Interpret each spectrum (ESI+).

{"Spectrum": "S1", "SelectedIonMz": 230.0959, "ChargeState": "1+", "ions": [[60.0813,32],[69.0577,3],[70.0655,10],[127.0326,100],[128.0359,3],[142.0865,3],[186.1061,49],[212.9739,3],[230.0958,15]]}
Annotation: C9H16N3O2S, seen as [M]+. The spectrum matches Ergothioneine, C[N+](C)(C)C(Cc1c[nH]c(=S)[nH]1)C(=O)O (MSI level 2). Stereochemistry is not determined. Retention time: 0.3 min.

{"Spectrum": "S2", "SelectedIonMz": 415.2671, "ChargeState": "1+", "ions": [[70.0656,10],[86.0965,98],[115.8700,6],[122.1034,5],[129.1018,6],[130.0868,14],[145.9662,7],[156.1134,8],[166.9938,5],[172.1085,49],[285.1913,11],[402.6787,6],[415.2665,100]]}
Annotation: Ion C18H35N6O5+, likely [M+H]+ of C18H34N6O5; structure open. Likely class: Polypeptides. Retention time: 2.4 min.

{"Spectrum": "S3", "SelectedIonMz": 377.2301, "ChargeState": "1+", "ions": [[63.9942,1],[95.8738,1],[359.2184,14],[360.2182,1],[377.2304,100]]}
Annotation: Ion formula C20H34NaO5+; adduct and structure open. Retention time: 4.4 min.

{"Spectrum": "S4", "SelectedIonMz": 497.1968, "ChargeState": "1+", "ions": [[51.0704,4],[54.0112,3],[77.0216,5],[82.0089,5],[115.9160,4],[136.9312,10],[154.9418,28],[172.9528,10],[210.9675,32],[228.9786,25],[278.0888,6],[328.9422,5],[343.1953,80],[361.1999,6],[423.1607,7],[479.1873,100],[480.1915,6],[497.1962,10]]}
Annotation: Unknown. Retention time: 6.0 min.

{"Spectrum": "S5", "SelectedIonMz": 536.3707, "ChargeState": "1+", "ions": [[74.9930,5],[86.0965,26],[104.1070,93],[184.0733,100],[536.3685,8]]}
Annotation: Ion C27H55NO7P+, likely [M+H]+ of C27H54NO7P; structure open. Retention time: 6.7 min.
Possible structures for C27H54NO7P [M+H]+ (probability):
- CCCCCCC1CC1CCCCCCCCCC(=O)OCC(O)COP(=O)([O-])OCC[N+](C)(C)C (13%)
- not listed (87%)

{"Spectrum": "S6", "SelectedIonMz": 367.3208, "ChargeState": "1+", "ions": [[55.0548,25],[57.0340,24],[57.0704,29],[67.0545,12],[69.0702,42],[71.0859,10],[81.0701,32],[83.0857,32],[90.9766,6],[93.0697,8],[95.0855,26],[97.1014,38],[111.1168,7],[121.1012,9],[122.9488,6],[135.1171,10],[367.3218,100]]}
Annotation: Ion formula C23H43O3+; adduct and structure open. Retention time: 6.8 min.

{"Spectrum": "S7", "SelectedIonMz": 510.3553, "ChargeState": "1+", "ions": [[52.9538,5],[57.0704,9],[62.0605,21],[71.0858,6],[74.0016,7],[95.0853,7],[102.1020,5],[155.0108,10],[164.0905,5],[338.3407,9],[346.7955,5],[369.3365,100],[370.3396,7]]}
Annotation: lysophosphatidylethanolamine; LPE 20:0; C25H52NO7P; [M+H]+. Retention time: 7.5 min.

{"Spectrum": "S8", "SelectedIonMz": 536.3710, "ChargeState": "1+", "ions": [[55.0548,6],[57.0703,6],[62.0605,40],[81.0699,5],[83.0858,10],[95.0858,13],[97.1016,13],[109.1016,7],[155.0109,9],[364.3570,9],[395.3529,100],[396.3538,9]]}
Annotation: [M+H]+ of LPE 22:1, C27H54NO7P (rule-based lipid annotation). Double-bond position and branching are not determined. Retention time: 7.5 min.

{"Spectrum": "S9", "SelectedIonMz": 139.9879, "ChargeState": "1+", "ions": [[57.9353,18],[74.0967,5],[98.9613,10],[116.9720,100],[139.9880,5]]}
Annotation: No confident match or formula. Retention time: 8.0 min.

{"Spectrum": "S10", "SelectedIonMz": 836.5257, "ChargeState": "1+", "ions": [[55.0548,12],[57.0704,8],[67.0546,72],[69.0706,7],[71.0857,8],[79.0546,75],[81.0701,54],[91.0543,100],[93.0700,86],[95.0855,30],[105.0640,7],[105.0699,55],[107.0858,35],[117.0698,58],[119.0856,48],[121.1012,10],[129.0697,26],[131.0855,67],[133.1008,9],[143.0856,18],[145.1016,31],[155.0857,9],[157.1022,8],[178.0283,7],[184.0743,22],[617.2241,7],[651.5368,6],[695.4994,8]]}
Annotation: Ion formula C49H75NO8P+; adduct and structure open. Likely class: Glycerophospholipids. Retention time: 9.2 min.

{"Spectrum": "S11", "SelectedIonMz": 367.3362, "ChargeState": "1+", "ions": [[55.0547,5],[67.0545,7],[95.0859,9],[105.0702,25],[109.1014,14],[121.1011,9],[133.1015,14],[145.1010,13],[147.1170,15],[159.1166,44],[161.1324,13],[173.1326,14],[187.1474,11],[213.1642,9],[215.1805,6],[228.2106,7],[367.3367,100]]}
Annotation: Ion formula C27H43+; adduct and structure open. Likely class: Steroids and steroid derivatives. Retention time: 9.2 min.

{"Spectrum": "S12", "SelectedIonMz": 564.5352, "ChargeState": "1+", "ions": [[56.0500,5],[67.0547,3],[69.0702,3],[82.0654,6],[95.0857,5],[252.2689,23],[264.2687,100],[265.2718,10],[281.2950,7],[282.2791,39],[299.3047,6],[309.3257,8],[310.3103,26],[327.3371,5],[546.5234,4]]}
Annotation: Head-group and chain ions give ceramide: Cer 18:1;O2/18:1, C36H69NO3, [M+H]+. Retention time: 9.9 min.

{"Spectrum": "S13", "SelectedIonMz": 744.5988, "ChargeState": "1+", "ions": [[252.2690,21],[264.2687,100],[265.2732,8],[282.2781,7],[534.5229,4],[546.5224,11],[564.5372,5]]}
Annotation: Ion C42H82NO9+, likely [M+H]+ of C42H81NO9; structure open. Likely class: Sphingolipids. Retention time: 9.9 min.

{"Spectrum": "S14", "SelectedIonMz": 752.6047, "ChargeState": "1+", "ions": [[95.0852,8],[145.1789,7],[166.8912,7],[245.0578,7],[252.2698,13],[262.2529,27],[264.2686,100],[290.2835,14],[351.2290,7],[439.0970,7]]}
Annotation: Fragments are those of a hexosylceramide. Mass fits HexCer 18:1;O2/20:2, C44H81NO8, as [M+H]+. Double-bond positions are not determined. Retention time: 9.9 min.

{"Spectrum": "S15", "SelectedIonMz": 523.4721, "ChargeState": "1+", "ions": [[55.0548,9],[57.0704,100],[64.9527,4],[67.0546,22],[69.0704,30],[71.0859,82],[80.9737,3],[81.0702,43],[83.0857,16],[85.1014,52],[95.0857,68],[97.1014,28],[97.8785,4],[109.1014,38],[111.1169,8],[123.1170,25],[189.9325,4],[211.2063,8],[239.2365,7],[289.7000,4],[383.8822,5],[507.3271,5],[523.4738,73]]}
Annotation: Ion formula C33H63O4+; adduct and structure open. Retention time: 10.0 min.

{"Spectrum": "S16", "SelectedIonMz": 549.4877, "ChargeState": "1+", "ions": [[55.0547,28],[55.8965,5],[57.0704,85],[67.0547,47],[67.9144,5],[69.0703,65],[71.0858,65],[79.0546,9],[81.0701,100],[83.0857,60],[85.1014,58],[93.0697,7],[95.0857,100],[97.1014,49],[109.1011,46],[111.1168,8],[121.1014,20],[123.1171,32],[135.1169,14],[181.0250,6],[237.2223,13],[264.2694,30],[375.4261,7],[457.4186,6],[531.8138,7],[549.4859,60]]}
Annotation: Ion formula C35H65O4+; adduct and structure open. Likely class: Glycerolipids. Retention time: 10.0 min.

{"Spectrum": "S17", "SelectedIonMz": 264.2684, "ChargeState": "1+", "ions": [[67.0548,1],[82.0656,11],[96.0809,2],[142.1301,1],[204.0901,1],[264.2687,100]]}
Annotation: Ion formula C18H34N+; adduct and structure open. Retention time: 10.0 min.

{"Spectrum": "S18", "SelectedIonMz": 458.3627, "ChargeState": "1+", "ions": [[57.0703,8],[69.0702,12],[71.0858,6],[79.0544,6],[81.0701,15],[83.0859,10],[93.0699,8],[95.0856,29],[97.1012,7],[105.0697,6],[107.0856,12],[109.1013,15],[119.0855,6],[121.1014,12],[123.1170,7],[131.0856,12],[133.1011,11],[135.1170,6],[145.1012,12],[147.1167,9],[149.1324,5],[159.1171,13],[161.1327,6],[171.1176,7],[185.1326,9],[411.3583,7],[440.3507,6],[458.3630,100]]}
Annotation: Ion formula C29H48NO3+; adduct and structure open. Retention time: 10.1 min.

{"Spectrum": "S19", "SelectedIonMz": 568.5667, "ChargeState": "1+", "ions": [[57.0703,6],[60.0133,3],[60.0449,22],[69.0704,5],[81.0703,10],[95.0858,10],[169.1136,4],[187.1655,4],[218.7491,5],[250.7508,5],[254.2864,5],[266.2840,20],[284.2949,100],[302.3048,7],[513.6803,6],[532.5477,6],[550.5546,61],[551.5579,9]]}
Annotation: C36H73NO3, [M+H]+: Cer 36:0;O2 or an isomer (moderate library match). Only the total of carbons and double bonds is known. Retention time: 10.3 min.

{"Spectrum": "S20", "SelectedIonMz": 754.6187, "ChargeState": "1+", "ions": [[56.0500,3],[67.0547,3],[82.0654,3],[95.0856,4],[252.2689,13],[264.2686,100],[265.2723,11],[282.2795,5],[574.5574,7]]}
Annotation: Fragments are those of a hexosylceramide. Mass fits HexCer 18:1;O2/20:1, C44H83NO8, as [M+H]+. Retention time: 10.5 min.

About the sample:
Species: Mus musculus
Instrument: Q Exactive
Preparation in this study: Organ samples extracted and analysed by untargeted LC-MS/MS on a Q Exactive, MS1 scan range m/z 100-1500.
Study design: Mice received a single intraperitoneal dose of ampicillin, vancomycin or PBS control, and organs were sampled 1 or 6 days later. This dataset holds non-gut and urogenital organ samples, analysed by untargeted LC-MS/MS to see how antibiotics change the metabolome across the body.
Material: brain
Sex: female
Dataset: ABX 3D Mouse Plates 22-28
